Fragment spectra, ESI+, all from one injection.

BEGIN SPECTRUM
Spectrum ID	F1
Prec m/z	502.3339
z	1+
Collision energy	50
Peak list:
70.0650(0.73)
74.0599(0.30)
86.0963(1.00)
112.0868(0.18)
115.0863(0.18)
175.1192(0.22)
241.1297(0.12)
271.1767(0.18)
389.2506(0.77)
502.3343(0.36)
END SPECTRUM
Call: Ion C22H44N7O6+, likely [M+H]+ of C22H43N7O6; structure open. Eluted at 9.2 min.
Peak formulas, by exact mass: 502.3343 C22H44N7O6+ precursor; 389.2506 C16H33N6O5+; 271.1767 C12H23N4O3+; 241.1297 C10H17N4O3+; 175.1192 C6H15N4O2+; 115.0863 C5H11N2O+; 112.0868 C5H10N3+; 86.0963 C5H12N+; 74.0599 C3H8NO+; 70.0650 C4H8N+

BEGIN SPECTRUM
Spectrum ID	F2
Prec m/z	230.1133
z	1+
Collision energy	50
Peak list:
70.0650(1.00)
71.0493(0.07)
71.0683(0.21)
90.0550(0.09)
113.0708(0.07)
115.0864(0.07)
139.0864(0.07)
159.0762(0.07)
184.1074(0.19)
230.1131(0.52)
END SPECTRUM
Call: The ion is C9H16N3O4+. Eluted at 9.3 min.
Peak formulas, by exact mass: 230.1131 C9H16N3O4+ precursor; 184.1074 C8H14N3O2+; 159.0762 C6H11N2O3+; 139.0864 C7H11N2O+; 115.0864 C5H11N2O+; 113.0708 C5H9N2O+; 90.0550 C3H8NO2+; 71.0493 C4H7O+; 70.0650 C4H8N+

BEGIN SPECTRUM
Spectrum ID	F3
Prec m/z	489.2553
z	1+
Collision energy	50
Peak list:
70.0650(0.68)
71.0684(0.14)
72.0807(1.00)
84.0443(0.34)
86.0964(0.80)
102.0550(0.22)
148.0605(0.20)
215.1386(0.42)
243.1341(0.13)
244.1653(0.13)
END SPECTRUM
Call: The ion is C21H37N4O9+. Class: Polypeptides. Eluted at 9.0 min.
Peak formulas, by exact mass: 244.1653 C11H22N3O3+; 243.1341 C11H19N2O4+; 215.1386 C10H19N2O3+; 148.0605 C5H10NO4+; 102.0550 C4H8NO2+; 86.0964 C5H12N+; 84.0443 C4H6NO+; 72.0807 C4H10N+; 70.0650 C4H8N+

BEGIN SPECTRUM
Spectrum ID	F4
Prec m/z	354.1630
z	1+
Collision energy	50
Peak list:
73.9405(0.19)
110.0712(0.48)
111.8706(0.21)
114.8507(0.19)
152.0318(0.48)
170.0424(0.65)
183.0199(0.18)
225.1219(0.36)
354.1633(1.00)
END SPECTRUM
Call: Ion C14H25N3NaO6+, likely [M+Na]+ of C14H25N3O6; structure open. Eluted at 8.9 min.
Peak formulas, by exact mass: 354.1633 C14H25N3NaO6+ precursor; 170.0424 C5H9NNaO4+; 152.0318 C5H7NNaO3+; 110.0712 C5H8N3+

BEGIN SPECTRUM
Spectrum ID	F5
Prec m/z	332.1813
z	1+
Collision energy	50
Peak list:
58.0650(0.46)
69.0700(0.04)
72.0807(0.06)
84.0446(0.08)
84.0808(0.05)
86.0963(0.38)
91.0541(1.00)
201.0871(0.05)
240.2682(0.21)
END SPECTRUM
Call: Ion C14H26N3O6+, likely [M+H]+ of C14H25N3O6; structure open. Class: Polypeptides. Eluted at 9.3 min.
Candidates for C14H25N3O6 [M+H]+, with the chance of each: Ile-Ala-Glu, CCC(C)C(N)C(=O)NC(C)C(=O)NC(CCC(=O)O)C(=O)O: 0.27; Ala-Ile-Glu, CCC(C)C(NC(=O)C(C)N)C(=O)NC(CCC(=O)O)C(=O)O: 0.13; not listed: 0.60
Peak formulas, by exact mass: 201.0871 C8H13N2O4+; 91.0541 C7H7+; 86.0963 C5H12N+; 84.0808 C5H10N+; 84.0446 C4H6NO+; 72.0807 C4H10N+; 69.0700 C5H9+; 58.0650 C3H8N+

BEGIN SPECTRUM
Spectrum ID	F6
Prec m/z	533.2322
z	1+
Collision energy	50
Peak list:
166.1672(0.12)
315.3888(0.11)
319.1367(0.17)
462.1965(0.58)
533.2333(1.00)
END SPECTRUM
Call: Ion C22H34N6NaO8+, likely [M+Na]+ of C22H34N6O8; structure open. Class: Polypeptides. Another ion of the same compound would help confirm this. Eluted at 8.9 min.
Peak formulas, by exact mass: 533.2333 C22H34N6NaO8+ precursor; 462.1965 C19H29N5NaO7+

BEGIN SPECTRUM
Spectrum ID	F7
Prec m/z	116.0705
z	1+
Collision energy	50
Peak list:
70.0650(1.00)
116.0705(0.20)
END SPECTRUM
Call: The ion is C5H10NO2+. Class: Carboxylic acids and derivatives. Possibly formed in the source. Eluted at 9.2 min.
Peak formulas, by exact mass: 116.0705 C5H10NO2+ precursor; 70.0650 C4H8N+

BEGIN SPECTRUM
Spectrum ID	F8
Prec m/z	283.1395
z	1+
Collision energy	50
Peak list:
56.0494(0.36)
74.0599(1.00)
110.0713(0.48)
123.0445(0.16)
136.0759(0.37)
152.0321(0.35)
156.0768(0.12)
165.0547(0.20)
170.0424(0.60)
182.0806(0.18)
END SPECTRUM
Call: The ion is C12H19N4O4+. Another ion of the same compound would help confirm this. Eluted at 9.2 min.
Peak formulas, by exact mass: 182.0806 C9H12NO3+; 170.0424 C5H6N4O3+•; 165.0547 C9H9O3+; 156.0768 C6H10N3O2+; 152.0321 C5H4N4O2+•; 136.0759 C8H10NO+; 123.0445 C7H7O2+; 110.0713 C5H8N3+; 74.0599 C3H8NO+; 56.0494 C3H6N+

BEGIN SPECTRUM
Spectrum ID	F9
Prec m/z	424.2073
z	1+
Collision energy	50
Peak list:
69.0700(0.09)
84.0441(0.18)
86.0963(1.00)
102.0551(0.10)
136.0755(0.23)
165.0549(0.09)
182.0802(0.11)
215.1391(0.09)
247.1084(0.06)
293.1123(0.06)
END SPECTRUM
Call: Ion C20H30N3O7+, likely [M+H]+ of C20H29N3O7; structure open. Class: Polypeptides. Eluted at 9.1 min.
Candidates for C20H29N3O7 [M+H]+, with the chance of each: Ile-Glu-Tyr, CCC(C)C(N)C(=O)NC(CCC(=O)O)C(=O)NC(Cc1ccc(O)cc1)C(=O)O: 0.53; Leu-Glu-Tyr, CC(C)CC(N)C(=O)NC(CCC(=O)O)C(=O)NC(Cc1ccc(O)cc1)C(=O)O: 0.05; not listed: 0.42
Peak formulas, by exact mass: 293.1123 C14H17N2O5+; 247.1084 C13H15N2O3+; 215.1391 C10H19N2O3+; 182.0802 C9H12NO3+; 165.0549 C9H9O3+; 136.0755 C8H10NO+; 102.0551 C4H8NO2+; 86.0963 C5H12N+; 84.0441 C4H6NO+; 69.0700 C5H9+

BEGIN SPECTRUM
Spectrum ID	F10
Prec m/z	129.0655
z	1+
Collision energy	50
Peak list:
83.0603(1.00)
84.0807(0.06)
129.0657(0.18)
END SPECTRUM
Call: Ion C5H9N2O2+, likely [M+H]+ of C5H8N2O2; structure open. Class: Carboxylic acids and derivatives. Eluted at 9.1 min.
Candidates for C5H8N2O2 [M+H]+, with the chance of each: 1,4,5,6-tetrahydropyridazine-6-carboxylic acid, O=C(O)C1CCC=NN1: 0.15; 2-Amino-4-cyanobutanoic acid, N#CCCC(N)C(=O)O: 0.06; 3-methyl-4,5-dihydro-1H-pyrazole-5-carboxylic acid, CC1=NNC(C(=O)O)C1: 0.04; 1,4,5,6-tetrahydropyrimidine-6-carboxylic acid, O=C(O)C1CCN=CN1: 0.04; not listed: 0.71
Peak formulas, by exact mass: 129.0657 C5H9N2O2+ precursor; 83.0603 C4H7N2+

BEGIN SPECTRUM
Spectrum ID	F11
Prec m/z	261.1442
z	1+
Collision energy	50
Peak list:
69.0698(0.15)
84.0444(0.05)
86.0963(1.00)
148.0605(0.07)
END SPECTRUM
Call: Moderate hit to Leu-Glu, CC(C)CC(N)C(=O)NC(CCC(=O)O)C(=O)O; C11H20N2O5 as [M+H]+. The formula is firmer than the structure. Ambiguous: Isoleucylglutamate (CCC(C)C(N)C(=O)NC(CCC(=O)O)C(=O)O) fits too. Eluted at 9.2 min.
Peak formulas, by exact mass: 148.0605 C5H10NO4+; 86.0963 C5H12N+; 84.0444 C4H6NO+; 69.0698 C5H9+

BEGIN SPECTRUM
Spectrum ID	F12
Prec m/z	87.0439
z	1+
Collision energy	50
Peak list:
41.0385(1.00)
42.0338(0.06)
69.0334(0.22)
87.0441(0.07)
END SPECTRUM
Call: Ion C4H7O2+, likely [M+H]+ of C4H6O2; structure open. Eluted at 9.0 min.
Candidates for C4H6O2 [M+H]+, with the chance of each: Crotonic acid, CC=CC(=O)O: 0.11; gamma-Butyrolactone, O=C1CCCO1: 0.08; Cyclopropane carboxylic acid, O=C(O)C1CC1: 0.08; Methacrylic acid, C=C(C)C(=O)O: 0.04; beta-Butyrolactone, CC1CC(=O)O1: 0.04; not listed: 0.65
Peak formulas, by exact mass: 87.0441 C4H7O2+ precursor; 69.0334 C4H5O+; 41.0385 C3H5+

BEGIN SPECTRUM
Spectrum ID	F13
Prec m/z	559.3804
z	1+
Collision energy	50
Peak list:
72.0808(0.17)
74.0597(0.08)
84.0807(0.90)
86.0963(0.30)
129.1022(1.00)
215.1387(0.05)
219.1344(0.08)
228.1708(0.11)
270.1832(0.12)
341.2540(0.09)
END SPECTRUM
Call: Ion C26H51N6O7+, likely [M+H]+ of C26H50N6O7; structure open. Class: Carboxylic acids and derivatives. Eluted at 8.9 min.
Peak formulas, by exact mass: 341.2540 C17H33N4O3+; 228.1708 C11H22N3O2+; 215.1387 C10H19N2O3+; 129.1022 C6H13N2O+; 86.0963 C5H12N+; 84.0807 C5H10N+; 74.0597 C3H8NO+; 72.0808 C4H10N+

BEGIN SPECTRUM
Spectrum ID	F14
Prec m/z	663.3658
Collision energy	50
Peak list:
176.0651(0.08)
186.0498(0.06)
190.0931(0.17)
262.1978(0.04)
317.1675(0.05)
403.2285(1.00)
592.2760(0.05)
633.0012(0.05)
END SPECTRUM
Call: Unassigned. Eluted at 9.1 min.

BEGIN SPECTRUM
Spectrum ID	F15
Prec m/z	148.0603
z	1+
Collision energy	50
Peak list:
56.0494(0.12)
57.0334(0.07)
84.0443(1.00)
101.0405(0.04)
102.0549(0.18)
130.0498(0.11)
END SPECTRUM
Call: Best structure, with high confidence: glutamic acid, NC(CCC(=O)O)C(=O)O (C5H9NO4, [M+H]+). Class: Carboxylic acids and derivatives. Eluted at 9.2 min.
Candidates for C5H9NO4 [M+H]+, with the chance of each: glutamic acid, NC(CCC(=O)O)C(=O)O: 0.92; not listed: 0.08
Peak formulas, by exact mass: 130.0498 C5H8NO3+; 102.0549 C4H8NO2+; 84.0443 C4H6NO+; 57.0334 C3H5O+; 56.0494 C3H6N+

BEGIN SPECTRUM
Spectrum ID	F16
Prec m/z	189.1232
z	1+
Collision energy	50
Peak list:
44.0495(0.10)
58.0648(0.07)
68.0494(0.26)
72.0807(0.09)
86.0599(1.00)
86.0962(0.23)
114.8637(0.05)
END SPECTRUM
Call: Ion C8H17N2O3+, likely [M+H]+ of C8H16N2O3; structure open. Eluted at 9.2 min.
Peak formulas, by exact mass: 86.0962 C5H12N+; 86.0599 C4H8NO+; 72.0807 C4H10N+; 68.0494 C4H6N+; 58.0648 C3H8N+; 44.0495 C2H6N+

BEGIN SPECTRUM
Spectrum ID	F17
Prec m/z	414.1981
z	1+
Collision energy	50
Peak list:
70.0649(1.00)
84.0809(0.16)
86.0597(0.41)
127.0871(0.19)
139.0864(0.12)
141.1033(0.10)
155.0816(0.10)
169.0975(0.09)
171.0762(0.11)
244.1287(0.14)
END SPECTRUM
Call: Ion C17H28N5O7+, likely [M+H]+ of C17H27N5O7; structure open. Eluted at 9.2 min.
Candidates for C17H27N5O7 [M+H]+, with the chance of each: CC(NC(=O)C1CCCN1C(=O)CNC(=O)C1CC(O)CN1)C(=O)NCC(=O)O (in silico): 0.17; not listed: 0.83
Peak formulas, by exact mass: 244.1287 C10H18N3O4+; 171.0762 C7H11N2O3+; 169.0975 C8H13N2O2+; 155.0816 C7H11N2O2+; 139.0864 C7H11N2O+; 127.0871 C6H11N2O+; 86.0597 C4H8NO+; 84.0809 C5H10N+; 70.0649 C4H8N+

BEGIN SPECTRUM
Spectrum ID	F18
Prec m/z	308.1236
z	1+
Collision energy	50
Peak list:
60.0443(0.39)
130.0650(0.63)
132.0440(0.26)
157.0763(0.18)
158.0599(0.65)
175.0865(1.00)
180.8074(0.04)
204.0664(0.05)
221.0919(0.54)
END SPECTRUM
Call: The ion is C14H18N3O5+. Class: Carboxylic acids and derivatives. Eluted at 9.1 min.
Peak formulas, by exact mass: 221.0919 C11H13N2O3+; 175.0865 C10H11N2O+; 158.0599 C10H8NO+; 157.0763 C10H9N2+; 132.0440 C8H6NO+; 130.0650 C9H8N+; 60.0443 C2H6NO+

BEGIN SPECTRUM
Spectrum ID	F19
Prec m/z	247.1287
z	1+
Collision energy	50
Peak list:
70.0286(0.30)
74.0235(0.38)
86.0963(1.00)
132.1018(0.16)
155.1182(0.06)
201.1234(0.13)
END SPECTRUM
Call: Ion C10H19N2O5+, likely [M+H]+ of C10H18N2O5; structure open. Eluted at 8.8 min.
Candidates for C10H18N2O5 [M+H]+, with the chance of each: beta-Aspartylleucine, CC(C)CC(NC(=O)CC(N)C(=O)O)C(=O)O: 0.43; Asp-Ile, CCC(C)C(NC(=O)C(N)CC(=O)O)C(=O)O: 0.03; not listed: 0.54
Peak formulas, by exact mass: 201.1234 C9H17N2O3+; 155.1182 C8H15N2O+; 132.1018 C6H14NO2+; 86.0963 C5H12N+; 74.0235 C2H4NO2+; 70.0286 C3H4NO+

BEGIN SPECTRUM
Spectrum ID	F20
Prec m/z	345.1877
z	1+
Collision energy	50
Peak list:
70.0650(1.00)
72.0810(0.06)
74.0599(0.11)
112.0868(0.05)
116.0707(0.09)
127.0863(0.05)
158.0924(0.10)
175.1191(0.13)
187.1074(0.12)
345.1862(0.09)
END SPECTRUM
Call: Ion C13H25N6O5+, likely [M+H]+ of C13H24N6O5; structure open. Eluted at 9.3 min.
Peak formulas, by exact mass: 345.1862 C13H25N6O5+ precursor; 187.1074 C8H15N2O3+; 175.1191 C6H15N4O2+; 158.0924 C6H12N3O2+; 127.0863 C6H11N2O+; 116.0707 C5H10NO2+; 112.0868 C5H10N3+; 74.0599 C3H8NO+; 72.0810 C4H10N+; 70.0650 C4H8N+

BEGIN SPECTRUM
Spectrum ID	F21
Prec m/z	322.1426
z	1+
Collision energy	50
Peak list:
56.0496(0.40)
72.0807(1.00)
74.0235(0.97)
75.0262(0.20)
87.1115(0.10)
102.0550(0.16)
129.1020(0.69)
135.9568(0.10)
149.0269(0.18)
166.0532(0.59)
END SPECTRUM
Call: Ion C12H24N3O5S+, likely [M+H]+ of C12H23N3O5S; structure open. Class: Polypeptides. Eluted at 9.3 min.
Candidates for C12H23N3O5S [M+H]+, with the chance of each: CC(C)C(NC(=O)CN)C(=O)NC(CCS(C)=O)C(=O)O (in silico): 0.11; CC(C)C(N)C(=O)NCC(=O)NC(CCS(C)=O)C(=O)O (in silico): 0.03; not listed: 0.86
Peak formulas, by exact mass: 166.0532 C5H12NO3S+; 149.0269 C5H9O3S+; 129.1020 C6H13N2O+; 102.0550 C4H8NO2+; 74.0235 C2H4NO2+; 72.0807 C4H10N+; 56.0496 C3H6N+

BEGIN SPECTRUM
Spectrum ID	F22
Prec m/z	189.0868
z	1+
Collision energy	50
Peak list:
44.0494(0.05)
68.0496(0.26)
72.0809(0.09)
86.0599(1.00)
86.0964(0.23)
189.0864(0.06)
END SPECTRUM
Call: Ion C7H13N2O4+, likely [M+H]+ of C7H12N2O4; structure open. Class: Carboxylic acids and derivatives. Eluted at 9.2 min.
Candidates for C7H12N2O4 [M+H]+, with the chance of each: O=C(O)CNC(=O)C1CC(O)CN1: 0.29; not listed: 0.71
Peak formulas, by exact mass: 189.0864 C7H13N2O4+ precursor; 86.0964 C5H12N+; 86.0599 C4H8NO+; 72.0809 C4H10N+; 68.0496 C4H6N+; 44.0494 C2H6N+

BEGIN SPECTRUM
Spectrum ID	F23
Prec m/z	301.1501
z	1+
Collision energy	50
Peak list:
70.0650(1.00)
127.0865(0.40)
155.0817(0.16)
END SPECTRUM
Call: Ion C12H21N4O5+, likely [M+H]+ of C12H20N4O5; structure open. Class: Polypeptides. Eluted at 9.1 min.
Candidates for C12H20N4O5 [M+H]+, with the chance of each: CC(NC(=O)C1CCCN1C(=O)CN)C(=O)NCC(=O)O (in silico): 0.14; not listed: 0.86
Peak formulas, by exact mass: 155.0817 C7H11N2O2+; 127.0865 C6H11N2O+; 70.0650 C4H8N+

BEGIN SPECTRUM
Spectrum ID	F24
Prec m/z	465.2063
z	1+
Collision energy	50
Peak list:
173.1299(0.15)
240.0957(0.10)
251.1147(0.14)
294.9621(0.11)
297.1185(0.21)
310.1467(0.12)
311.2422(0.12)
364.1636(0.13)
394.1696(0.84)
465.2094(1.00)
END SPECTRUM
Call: Unknown. Eluted at 9.1 min.

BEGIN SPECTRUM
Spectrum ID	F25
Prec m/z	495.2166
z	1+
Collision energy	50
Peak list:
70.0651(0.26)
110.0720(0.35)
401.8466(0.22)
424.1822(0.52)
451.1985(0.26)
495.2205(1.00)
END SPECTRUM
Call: Unknown. Eluted at 9.2 min.

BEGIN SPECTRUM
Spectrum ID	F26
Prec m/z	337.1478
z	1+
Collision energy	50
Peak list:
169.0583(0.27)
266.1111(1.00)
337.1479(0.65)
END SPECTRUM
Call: Ion C13H22N4NaO5+, likely [M+Na]+ of C13H22N4O5; structure open. Class: Polypeptides. Eluted at 9.0 min.
Candidates for C13H22N4O5 [M+Na]+, with the chance of each: CC(NC(=O)C1CCCN1C(=O)C(C)NC(=O)CN)C(=O)O: 0.22; CC(N)C(=O)NCC(=O)N1CCCC1C(=O)NC(C)C(=O)O (in silico): 0.04; not listed: 0.74
Peak formulas, by exact mass: 337.1479 C13H22N4NaO5+ precursor; 266.1111 C10H17N3NaO4+; 169.0583 C5H10N2NaO3+

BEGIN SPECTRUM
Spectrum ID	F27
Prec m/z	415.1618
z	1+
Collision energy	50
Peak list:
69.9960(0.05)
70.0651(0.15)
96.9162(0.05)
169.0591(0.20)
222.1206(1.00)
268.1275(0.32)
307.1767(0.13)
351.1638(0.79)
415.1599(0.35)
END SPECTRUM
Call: Ion C15H28N4NaO6S+, likely [M+Na]+ of C15H28N4O6S; structure open. Eluted at 8.9 min.
Peak formulas, by exact mass: 415.1599 C15H28N4NaO6S+ precursor; 351.1638 C14H24N4NaO5+; 307.1767 C15H23N4O3+; 222.1206 C9H17N3NaO2+; 169.0591 C5H10N2NaO3+; 70.0651 C4H8N+

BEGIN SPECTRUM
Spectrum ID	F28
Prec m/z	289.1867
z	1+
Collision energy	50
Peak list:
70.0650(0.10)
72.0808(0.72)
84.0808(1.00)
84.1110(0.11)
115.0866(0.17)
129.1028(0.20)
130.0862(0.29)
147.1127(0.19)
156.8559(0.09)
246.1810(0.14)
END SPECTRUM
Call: Ion C12H25N4O4+, likely [M+H]+ of C12H24N4O4; structure open. Class: Carboxylic acids and derivatives. Eluted at 8.9 min.
Candidates for C12H24N4O4 [M+H]+, with the chance of each: CC(C)C(NC(N)=O)C(=O)NC(CCCCN)C(=O)O (in silico): 0.15; not listed: 0.85
Peak formulas, by exact mass: 246.1810 C11H24N3O3+; 147.1127 C6H15N2O2+; 130.0862 C6H12NO2+; 129.1028 C6H13N2O+; 115.0866 C5H11N2O+; 84.0808 C5H10N+; 72.0808 C4H10N+; 70.0650 C4H8N+

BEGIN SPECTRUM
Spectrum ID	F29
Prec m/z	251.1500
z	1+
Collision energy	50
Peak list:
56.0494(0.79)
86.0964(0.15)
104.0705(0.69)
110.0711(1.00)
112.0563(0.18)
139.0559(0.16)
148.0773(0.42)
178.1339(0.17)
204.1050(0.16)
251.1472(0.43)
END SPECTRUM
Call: The ion is C12H19N4O2+. Eluted at 9.0 min.
Peak formulas, by exact mass: 251.1472 C12H19N4O2+ precursor; 178.1339 C10H16N3+; 110.0711 C5H8N3+; 104.0705 C4H10NO2+; 86.0964 C5H12N+; 56.0494 C3H6N+

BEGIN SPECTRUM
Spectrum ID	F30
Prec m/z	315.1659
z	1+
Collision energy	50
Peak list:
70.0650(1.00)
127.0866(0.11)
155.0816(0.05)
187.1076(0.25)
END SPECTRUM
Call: Ion C13H23N4O5+, likely [M+H]+ of C13H22N4O5; structure open. Class: Polypeptides. Eluted at 9.0 min.
Candidates for C13H22N4O5 [M+H]+, with the chance of each: CC(N)C(=O)NCC(=O)N1CCCC1C(=O)NC(C)C(=O)O (in silico): 0.21; not listed: 0.79
Peak formulas, by exact mass: 187.1076 C8H15N2O3+; 155.0816 C7H11N2O2+; 127.0866 C6H11N2O+; 70.0650 C4H8N+

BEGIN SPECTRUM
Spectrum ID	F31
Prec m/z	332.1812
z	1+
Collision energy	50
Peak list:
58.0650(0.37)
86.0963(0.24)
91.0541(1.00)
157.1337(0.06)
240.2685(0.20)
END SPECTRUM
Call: Ion C14H26N3O6+, likely [M+H]+ of C14H25N3O6; structure open. Class: Polypeptides. Eluted at 8.9 min.
Candidates for C14H25N3O6 [M+H]+, with the chance of each: Ile-Ala-Glu, CCC(C)C(N)C(=O)NC(C)C(=O)NC(CCC(=O)O)C(=O)O: 0.27; Ala-Ile-Glu, CCC(C)C(NC(=O)C(C)N)C(=O)NC(CCC(=O)O)C(=O)O: 0.13; not listed: 0.60
Peak formulas, by exact mass: 157.1337 C8H17N2O+; 91.0541 C7H7+; 86.0963 C5H12N+; 58.0650 C3H8N+

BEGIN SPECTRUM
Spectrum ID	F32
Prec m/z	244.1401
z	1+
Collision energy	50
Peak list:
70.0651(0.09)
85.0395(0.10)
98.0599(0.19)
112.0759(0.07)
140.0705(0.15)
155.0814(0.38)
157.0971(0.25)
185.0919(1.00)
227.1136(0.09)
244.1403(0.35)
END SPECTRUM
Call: Ion C9H18N5O3+, likely [M+H]+ of C9H17N5O3; structure open. Class: Carboxylic acids and derivatives. Eluted at 8.8 min.
Peak formulas, by exact mass: 244.1403 C9H18N5O3+ precursor; 227.1136 C9H15N4O3+; 185.0919 C8H13N2O3+; 157.0971 C7H13N2O2+; 155.0814 C7H11N2O2+; 140.0705 C7H10NO2+; 112.0759 C6H10NO+; 98.0599 C5H8NO+; 85.0395 C3H5N2O+; 70.0651 C4H8N+

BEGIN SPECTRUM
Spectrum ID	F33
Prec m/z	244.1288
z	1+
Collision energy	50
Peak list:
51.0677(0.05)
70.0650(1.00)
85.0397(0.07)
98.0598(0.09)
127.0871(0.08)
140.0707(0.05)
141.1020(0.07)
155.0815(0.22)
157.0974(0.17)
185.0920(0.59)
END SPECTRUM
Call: Tentative composition C10H18N3O4+. Eluted at 9.0 min.
Peak formulas, by exact mass: 185.0920 C8H13N2O3+; 157.0974 C7H13N2O2+; 155.0815 C7H11N2O2+; 141.1020 C7H13N2O+; 140.0707 C7H10NO2+; 127.0871 C6H11N2O+; 98.0598 C5H8NO+; 85.0397 C3H5N2O+; 70.0650 C4H8N+

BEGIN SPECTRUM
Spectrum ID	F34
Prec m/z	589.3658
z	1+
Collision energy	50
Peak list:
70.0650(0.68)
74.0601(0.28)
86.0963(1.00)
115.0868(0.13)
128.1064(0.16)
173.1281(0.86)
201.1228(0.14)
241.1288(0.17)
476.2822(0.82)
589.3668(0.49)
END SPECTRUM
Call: Ion C25H49N8O8+, likely [M+H]+ of C25H48N8O8; structure open. Class: Carboxylic acids and derivatives. Eluted at 9.2 min.
Peak formulas, by exact mass: 589.3668 C25H49N8O8+ precursor; 476.2822 C19H38N7O7+; 201.1228 C9H17N2O3+; 173.1281 C8H17N2O2+; 128.1064 C7H14NO+; 115.0868 C5H11N2O+; 86.0963 C5H12N+; 74.0601 C3H8NO+; 70.0650 C4H8N+

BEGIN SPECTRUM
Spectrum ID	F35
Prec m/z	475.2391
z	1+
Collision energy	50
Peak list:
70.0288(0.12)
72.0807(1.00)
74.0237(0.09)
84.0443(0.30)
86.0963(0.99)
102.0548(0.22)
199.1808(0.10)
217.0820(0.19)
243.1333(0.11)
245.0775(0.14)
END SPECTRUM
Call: Ion C20H35N4O9+, likely [M+H]+ of C20H34N4O9; structure open. Eluted at 9.3 min.
Peak formulas, by exact mass: 245.0775 C9H13N2O6+; 243.1333 C11H19N2O4+; 217.0820 C8H13N2O5+; 199.1808 C11H23N2O+; 102.0548 C4H8NO2+; 86.0963 C5H12N+; 84.0443 C4H6NO+; 74.0237 C2H4NO2+; 72.0807 C4H10N+; 70.0288 C3H4NO+

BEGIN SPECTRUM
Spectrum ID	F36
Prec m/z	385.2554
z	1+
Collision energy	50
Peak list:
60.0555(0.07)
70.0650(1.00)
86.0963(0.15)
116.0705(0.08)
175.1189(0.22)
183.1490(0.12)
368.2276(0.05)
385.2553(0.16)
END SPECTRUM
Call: Ion C17H33N6O4+, likely [M+H]+ of C17H32N6O4; structure open. Class: Polypeptides. Eluted at 9.0 min.
Candidates for C17H32N6O4 [M+H]+, with the chance of each: prolylisoleucylarginine, CCC(C)C(NC(=O)C1CCCN1)C(=O)NC(CCCN=C(N)N)C(=O)O: 0.34; Pro-Leu-Arg, CC(C)CC(NC(=O)C1CCCN1)C(=O)NC(CCCN=C(N)N)C(=O)O: 0.05; not listed: 0.61
Peak formulas, by exact mass: 385.2553 C17H33N6O4+ precursor; 183.1490 C10H19N2O+; 175.1189 C6H15N4O2+; 116.0705 C5H10NO2+; 86.0963 C5H12N+; 70.0650 C4H8N+

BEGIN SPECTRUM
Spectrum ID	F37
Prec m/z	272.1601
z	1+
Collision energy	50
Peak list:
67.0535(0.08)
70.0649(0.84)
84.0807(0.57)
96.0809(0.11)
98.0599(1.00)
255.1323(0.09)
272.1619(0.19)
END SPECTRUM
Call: Ion C12H22N3O4+, likely [M+H]+ of C12H21N3O4; structure open. Class: Carboxylic acids and derivatives. Eluted at 8.9 min.
Candidates for C12H21N3O4 [M+H]+, with the chance of each: NCCCCC(NC(=O)C1CCCN1C=O)C(=O)O (in silico): 0.20; not listed: 0.80
Peak formulas, by exact mass: 272.1619 C12H22N3O4+ precursor; 98.0599 C5H8NO+; 96.0809 C6H10N+; 84.0807 C5H10N+; 70.0649 C4H8N+; 67.0535 C5H7+

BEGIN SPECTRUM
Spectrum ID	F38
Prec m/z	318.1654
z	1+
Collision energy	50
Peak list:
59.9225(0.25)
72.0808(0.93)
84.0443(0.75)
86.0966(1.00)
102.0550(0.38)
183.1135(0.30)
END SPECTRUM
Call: Ion C13H24N3O6+, likely [M+H]+ of C13H23N3O6; structure open. Eluted at 9.3 min.
Candidates for C13H23N3O6 [M+H]+, with the chance of each: Glu-Val-Ala, CC(NC(=O)C(NC(=O)C(N)CCC(=O)O)C(C)C)C(=O)O: 0.22; not listed: 0.78
Peak formulas, by exact mass: 183.1135 C9H15N2O2+; 102.0550 C4H8NO2+; 86.0966 C5H12N+; 84.0443 C4H6NO+; 72.0808 C4H10N+

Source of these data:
Source: Escherichia coli
Instrument: Thermo Orbitrap Exploris 240
Run details: dose: 4x MIC; time: 4 h; material: culture supernatant; strain: clinical isolate
Title: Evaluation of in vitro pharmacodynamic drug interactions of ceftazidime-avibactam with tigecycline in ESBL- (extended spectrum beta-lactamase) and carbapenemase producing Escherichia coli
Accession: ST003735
